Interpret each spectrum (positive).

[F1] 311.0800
92.0494, 21.5 "C6H6N+"; 108.0443, 36.3 "C6H6NO+"; 155.0688, 4.6; 156.0114, 69.0 "C6H6NO2S+"; 156.0768, 79.7 "C6H10N3O2+"
173.0582, 3.2; 218.0231, 13.6 "C6H8N3O4S+"; 230.0798, 3.6; 245.1030, 19.8 "C12H13N4O2+"; 311.0801, 100.0 "C12H15N4O4S+ (precursor)"
Interpretation: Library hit: Sulfadimethoxine; C12H14N4O4S; [M+H]+; c1(OC)nc(NS(=O)(=O)c2ccc(N)cc2)cc(OC)n1. Ambiguous: Sulfadoxine (COc1ncnc(NS(=O)(=O)c2ccc(N)cc2)c1OC) fits too. (Benzenoids / Benzene and substituted derivatives). RT = 3.6 min

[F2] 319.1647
123.0804, 4.9 "C8H11O+"; 124.0756, 6.1 "C7H10NO+"; 148.0756, 100.0 "C9H10NO+"; 149.0792, 5.2; 166.0862, 97.0 "C9H12NO2+"
167.0897, 4.9; 194.0811, 59.8 "C10H12NO3+"; 251.0588, 7.5; 273.1593, 25.9 "C16H21N2O2+"; 301.1539, 13.0 "C17H21N2O3+"
Interpretation: Ion C17H23N2O4+, likely [M+H]+ of C17H22N2O4; structure open. (p = 0.96). RT = 3.6 min

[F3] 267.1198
81.0701, 2.3 "C6H9+"; 107.0854, 2.3 "C8H11+"; 125.0960, 11.6 "C8H13O+"; 184.0805, 3.5; 185.1179, 2.2 "C10H17O3+"
207.0991, 36.7 "C10H16NaO3+"; 208.1030, 2.5; 225.1236, 6.6; 253.1180, 17.0; 267.1198, 100.0 "C12H20NaO5+ (precursor)"
Interpretation: Ion C12H20NaO5+, likely [M+Na]+ of C12H20O5; structure open. (p = 0.98). RT = 3.6 min

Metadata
Sample origin: Homo sapiens
Acquired on: Q Exactive
Study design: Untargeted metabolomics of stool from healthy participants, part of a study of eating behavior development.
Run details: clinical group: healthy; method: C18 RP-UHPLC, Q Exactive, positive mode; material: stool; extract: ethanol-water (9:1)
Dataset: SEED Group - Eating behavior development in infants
